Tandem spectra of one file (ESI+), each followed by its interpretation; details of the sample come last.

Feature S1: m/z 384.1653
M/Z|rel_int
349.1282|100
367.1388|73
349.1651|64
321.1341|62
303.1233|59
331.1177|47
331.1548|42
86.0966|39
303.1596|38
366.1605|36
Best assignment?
Composition C18H26NO8+; not identified further. Confidence 1.00. Retention time: 4.9 min.
Assigned peaks: 303.1233: C17H19O5+ loss of CH7NO3; 321.1341: C17H21O6+ loss of CH5NO2; 331.1177: C18H19O6+ loss of 2 H2O + NH3; 349.1282: C18H21O7+ loss of H2O + NH3; 367.1388: C18H23O8+ loss of NH3

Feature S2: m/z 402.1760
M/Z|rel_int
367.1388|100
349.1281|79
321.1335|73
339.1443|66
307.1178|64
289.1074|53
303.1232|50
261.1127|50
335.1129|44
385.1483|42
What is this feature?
Likely formula C18H24O9 ([M+NH4]+, ion C18H28NO9+). Confidence 0.97. Retention time: 4.9 min.
Assigned peaks: 261.1127: C15H17O4+; 289.1074: C16H17O5+; 303.1232: C17H19O5+ loss of CH9NO4; 307.1178: C16H19O6+ loss of C2H9NO3; 321.1335: C17H21O6+ loss of CH7NO3; 335.1129: C17H19O7+ loss of CH9NO2; 339.1443: C17H23O7+ loss of CH5NO2; 349.1281: C18H21O7+ loss of 2 H2O + NH3; 367.1388: C18H23O8+ loss of H2O + NH3

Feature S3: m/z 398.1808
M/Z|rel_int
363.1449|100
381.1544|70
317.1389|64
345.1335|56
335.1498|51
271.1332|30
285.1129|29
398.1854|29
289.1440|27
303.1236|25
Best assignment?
Composition C19H28NO8+; not identified further. Confidence 1.00. Retention time: 5.0 min.
Assigned peaks: 271.1332: C17H19O3+; 285.1129: C17H17O4+; 289.1440: C17H21O4+; 303.1236: C17H19O5+ loss of C2H9NO3; 317.1389: C18H21O5+ loss of CH7NO3; 335.1498: C18H23O6+ loss of CH5NO2; 345.1335: C19H21O6+ loss of 2 H2O + NH3; 363.1449: C19H23O7+ loss of H2O + NH3; 381.1544: C19H25O8+ loss of NH3; 398.1854: precursor

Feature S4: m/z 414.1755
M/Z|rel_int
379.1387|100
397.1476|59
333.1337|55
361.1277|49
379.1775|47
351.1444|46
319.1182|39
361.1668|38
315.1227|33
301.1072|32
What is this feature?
Likely formula C19H24O9 ([M+NH4]+, ion C19H28NO9+). Confidence 0.96. Retention time: 5.0 min.
Assigned peaks: 301.1072: C17H17O5+; 315.1227: C18H19O5+ loss of CH9NO4; 319.1182: C17H19O6+ loss of C2H9NO3; 333.1337: C18H21O6+ loss of CH7NO3; 351.1444: C18H23O7+ loss of CH5NO2; 361.1277: C19H21O7+ loss of 2 H2O + NH3; 379.1387: C19H23O8+ loss of H2O + NH3

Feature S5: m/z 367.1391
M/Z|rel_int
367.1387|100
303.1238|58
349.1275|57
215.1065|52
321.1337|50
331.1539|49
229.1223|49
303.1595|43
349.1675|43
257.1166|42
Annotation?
Composition C18H23O8+; not identified further. Confidence 1.00. Retention time: 5.0 min.
Assigned peaks: 215.1065: C14H15O2+; 229.1223: C15H17O2+; 257.1166: C16H17O3+; 303.1238: C17H19O5+ loss of CH2O2 + H2O; 321.1337: C17H21O6+ loss of CH2O2; 349.1275: C18H21O7+ loss of H2O; 367.1387: precursor

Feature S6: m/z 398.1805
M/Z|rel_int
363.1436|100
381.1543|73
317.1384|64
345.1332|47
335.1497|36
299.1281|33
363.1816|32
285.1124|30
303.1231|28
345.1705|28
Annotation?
Likely formula C19H24O8 ([M+NH4]+, ion C19H28NO8+). Confidence 0.97. Retention time: 5.1 min.
Assigned peaks: 285.1124: C17H17O4+; 299.1281: C18H19O4+ loss of CH9NO4; 303.1231: C17H19O5+ loss of C2H9NO3; 317.1384: C18H21O5+ loss of CH7NO3; 335.1497: C18H23O6+ loss of CH5NO2; 345.1332: C19H21O6+ loss of 2 H2O + NH3; 363.1436: C19H23O7+ loss of H2O + NH3; 381.1543: C19H25O8+ loss of NH3

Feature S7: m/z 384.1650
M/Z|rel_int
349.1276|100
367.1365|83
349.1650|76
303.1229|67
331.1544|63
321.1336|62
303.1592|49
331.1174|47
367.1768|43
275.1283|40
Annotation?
Composition C18H26NO8+; not identified further. Confidence 1.00. Retention time: 5.1 min.
Assigned peaks: 275.1283: C16H19O4+; 303.1229: C17H19O5+ loss of CH7NO3; 321.1336: C17H21O6+ loss of CH5NO2; 331.1174: C18H19O6+ loss of 2 H2O + NH3; 349.1276: C18H21O7+ loss of H2O + NH3

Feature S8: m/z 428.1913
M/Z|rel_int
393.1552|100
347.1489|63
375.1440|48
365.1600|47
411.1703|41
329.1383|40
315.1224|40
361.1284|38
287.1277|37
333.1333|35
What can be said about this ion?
Likely formula C20H26O9 ([M+NH4]+, ion C20H30NO9+). Confidence 0.96. Retention time: 5.1 min.
Assigned peaks: 287.1277: C17H19O4+; 315.1224: C18H19O5+; 329.1383: C19H21O5+ loss of CH9NO4; 333.1333: C18H21O6+ loss of C2H9NO3; 347.1489: C19H23O6+ loss of CH7NO3; 361.1284: C19H21O7+ loss of CH9NO2; 365.1600: C19H25O7+ loss of CH5NO2; 375.1440: C20H23O7+ loss of 2 H2O + NH3; 393.1552: C20H25O8+ loss of H2O + NH3

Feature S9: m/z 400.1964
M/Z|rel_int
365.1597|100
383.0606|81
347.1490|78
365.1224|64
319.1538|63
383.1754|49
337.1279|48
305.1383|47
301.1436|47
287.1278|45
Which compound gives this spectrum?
Likely formula C19H26O8 ([M+NH4]+, ion C19H30NO8+). Confidence 0.98. Retention time: 5.2 min.
Assigned peaks: 287.1278: C17H19O4+; 301.1436: C18H21O4+ loss of CH9NO4; 305.1383: C17H21O5+ loss of C2H9NO3; 319.1538: C18H23O5+ loss of CH7NO3; 337.1279: C17H21O7+ loss of C2H9NO; 347.1490: C19H23O6+ loss of 2 H2O + NH3; 365.1597: C19H25O7+ loss of H2O + NH3

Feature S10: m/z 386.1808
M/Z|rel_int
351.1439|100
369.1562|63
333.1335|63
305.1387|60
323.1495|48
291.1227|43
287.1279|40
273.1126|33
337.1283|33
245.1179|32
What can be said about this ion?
Likely formula C18H24O8 ([M+NH4]+, ion C18H28NO8+). Confidence 0.98. Retention time: 5.2 min.
Assigned peaks: 245.1179: C15H17O3+; 273.1126: C16H17O4+; 287.1279: C17H19O4+ loss of CH9NO4; 291.1227: C16H19O5+ loss of C2H9NO3; 305.1387: C17H21O5+ loss of CH7NO3; 323.1495: C17H23O6+ loss of CH5NO2; 333.1335: C18H21O6+ loss of 2 H2O + NH3; 337.1283: C17H21O7+ loss of CH7NO; 351.1439: C18H23O7+ loss of H2O + NH3

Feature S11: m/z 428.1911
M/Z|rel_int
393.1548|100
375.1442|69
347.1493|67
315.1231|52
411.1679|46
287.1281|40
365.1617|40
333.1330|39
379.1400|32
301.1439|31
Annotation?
Likely formula C20H26O9 ([M+NH4]+, ion C20H30NO9+). Confidence 0.97. Retention time: 5.2 min.
Assigned peaks: 287.1281: C17H19O4+; 301.1439: C18H21O4+; 315.1231: C18H19O5+; 333.1330: C18H21O6+ loss of C2H9NO3; 347.1493: C19H23O6+ loss of CH7NO3; 375.1442: C20H23O7+ loss of 2 H2O + NH3; 379.1400: C19H23O8+ loss of CH7NO; 393.1548: C20H25O8+ loss of H2O + NH3

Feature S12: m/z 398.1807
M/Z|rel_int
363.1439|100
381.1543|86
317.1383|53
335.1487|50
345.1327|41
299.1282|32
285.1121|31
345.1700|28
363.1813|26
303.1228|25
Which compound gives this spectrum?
Likely formula C19H24O8 ([M+NH4]+, ion C19H28NO8+). Confidence 0.96. Retention time: 5.2 min.
Assigned peaks: 285.1121: C17H17O4+; 299.1282: C18H19O4+ loss of CH9NO4; 303.1228: C17H19O5+ loss of C2H9NO3; 317.1383: C18H21O5+ loss of CH7NO3; 335.1487: C18H23O6+ loss of CH5NO2; 345.1327: C19H21O6+ loss of 2 H2O + NH3; 363.1439: C19H23O7+ loss of H2O + NH3; 381.1543: C19H25O8+ loss of NH3

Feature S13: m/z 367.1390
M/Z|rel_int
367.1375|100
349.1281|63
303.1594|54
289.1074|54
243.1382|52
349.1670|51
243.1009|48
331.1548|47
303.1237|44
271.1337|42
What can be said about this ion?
Best ion formula, uncertain: C18H23O8+. Confidence 0.88. Retention time: 5.3 min.
Assigned peaks: 243.1009: C15H15O3+; 243.1382: C16H19O2+; 271.1337: C17H19O3+ loss of CH4O5; 289.1074: C16H17O5+ loss of C2H6O3; 303.1237: C17H19O5+ loss of CH2O2 + H2O; 349.1281: C18H21O7+ loss of H2O; 367.1375: precursor

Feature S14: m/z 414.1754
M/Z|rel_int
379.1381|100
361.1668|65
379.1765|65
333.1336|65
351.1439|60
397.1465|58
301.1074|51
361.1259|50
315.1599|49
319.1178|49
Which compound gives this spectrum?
Likely formula C19H24O9 ([M+NH4]+, ion C19H28NO9+). Confidence 0.98. Retention time: 5.3 min.
Assigned peaks: 301.1074: C17H17O5+; 319.1178: C17H19O6+ loss of C2H9NO3; 333.1336: C18H21O6+ loss of CH7NO3; 351.1439: C18H23O7+ loss of CH5NO2; 379.1381: C19H23O8+ loss of H2O + NH3

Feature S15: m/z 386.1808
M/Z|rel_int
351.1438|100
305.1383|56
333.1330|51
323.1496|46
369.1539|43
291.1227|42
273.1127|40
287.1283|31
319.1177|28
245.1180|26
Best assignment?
Likely formula C18H24O8 ([M+NH4]+, ion C18H28NO8+). Confidence 0.97. Retention time: 5.3 min.
Assigned peaks: 245.1180: C15H17O3+; 273.1127: C16H17O4+; 287.1283: C17H19O4+ loss of CH9NO4; 291.1227: C16H19O5+ loss of C2H9NO3; 305.1383: C17H21O5+ loss of CH7NO3; 319.1177: C17H19O6+ loss of CH9NO2; 323.1496: C17H23O6+ loss of CH5NO2; 333.1330: C18H21O6+ loss of 2 H2O + NH3; 351.1438: C18H23O7+ loss of H2O + NH3; 369.1539: C18H25O8+ loss of NH3

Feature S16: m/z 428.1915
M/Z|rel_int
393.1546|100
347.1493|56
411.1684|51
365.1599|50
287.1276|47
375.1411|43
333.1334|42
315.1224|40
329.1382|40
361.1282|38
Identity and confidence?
Likely formula C20H26O9 ([M+NH4]+, ion C20H30NO9+). Confidence 0.97. Retention time: 5.3 min.
Assigned peaks: 287.1276: C17H19O4+; 315.1224: C18H19O5+; 329.1382: C19H21O5+ loss of CH9NO4; 333.1334: C18H21O6+ loss of C2H9NO3; 347.1493: C19H23O6+ loss of CH7NO3; 361.1282: C19H21O7+ loss of CH9NO2; 365.1599: C19H25O7+ loss of CH5NO2; 393.1546: C20H25O8+ loss of H2O + NH3

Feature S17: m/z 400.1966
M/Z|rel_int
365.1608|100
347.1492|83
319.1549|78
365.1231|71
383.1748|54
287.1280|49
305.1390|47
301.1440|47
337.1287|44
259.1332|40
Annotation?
Likely formula C19H26O8 ([M+NH4]+, ion C19H30NO8+). Confidence 0.94. Retention time: 5.3 min.
Assigned peaks: 259.1332: C16H19O3+; 287.1280: C17H19O4+; 301.1440: C18H21O4+ loss of CH9NO4; 305.1390: C17H21O5+ loss of C2H9NO3; 319.1549: C18H23O5+ loss of CH7NO3; 337.1287: C17H21O7+ loss of C2H9NO; 347.1492: C19H23O6+ loss of 2 H2O + NH3; 365.1608: C19H25O7+ loss of H2O + NH3

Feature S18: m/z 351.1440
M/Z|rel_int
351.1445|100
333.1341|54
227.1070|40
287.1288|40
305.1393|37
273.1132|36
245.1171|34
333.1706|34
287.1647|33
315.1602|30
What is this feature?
Composition C18H23O7+; not identified further. Confidence 1.00. Retention time: 5.3 min.
Assigned peaks: 227.1070: C15H15O2+; 245.1171: C15H17O3+; 273.1132: C16H17O4+ loss of C2H6O3; 287.1288: C17H19O4+ loss of CH2O2 + H2O; 305.1393: C17H21O5+ loss of CH2O2; 333.1341: C18H21O6+ loss of H2O; 351.1445: precursor

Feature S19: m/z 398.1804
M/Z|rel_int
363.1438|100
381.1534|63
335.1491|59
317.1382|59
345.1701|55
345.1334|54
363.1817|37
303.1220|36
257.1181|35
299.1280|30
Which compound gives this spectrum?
Likely formula C19H24O8 ([M+NH4]+, ion C19H28NO8+). Confidence 0.96. Retention time: 5.3 min.
Assigned peaks: 257.1181: C16H17O3+; 299.1280: C18H19O4+ loss of CH9NO4; 303.1220: C17H19O5+ loss of C2H9NO3; 317.1382: C18H21O5+ loss of CH7NO3; 335.1491: C18H23O6+ loss of CH5NO2; 345.1334: C19H21O6+ loss of 2 H2O + NH3; 363.1438: C19H23O7+ loss of H2O + NH3; 381.1534: C19H25O8+ loss of NH3

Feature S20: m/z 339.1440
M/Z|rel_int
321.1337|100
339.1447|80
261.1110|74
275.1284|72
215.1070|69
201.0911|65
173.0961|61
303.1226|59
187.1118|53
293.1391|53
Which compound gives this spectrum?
Likely formula C17H22O7 ([M+H]+, ion C17H23O7+). Confidence 0.96. Retention time: 5.4 min.
Assigned peaks: 173.0961: C12H13O+; 187.1118: C13H15O+; 201.0911: C13H13O2+; 215.1070: C14H15O2+; 275.1284: C16H19O4+ loss of CH2O2 + H2O; 293.1391: C16H21O5+ loss of CH2O2; 303.1226: C17H19O5+ loss of 2 H2O; 321.1337: C17H21O6+ loss of H2O; 339.1447: precursor

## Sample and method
Source given for the study: environmental samples
MS platform: Q Exactive
Study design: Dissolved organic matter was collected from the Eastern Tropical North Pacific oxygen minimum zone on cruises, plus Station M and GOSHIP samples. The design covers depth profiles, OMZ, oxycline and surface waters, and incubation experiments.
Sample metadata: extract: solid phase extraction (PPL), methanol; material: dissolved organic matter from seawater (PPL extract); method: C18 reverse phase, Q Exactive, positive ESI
Data set: Lab ETNP 2017 and 2018
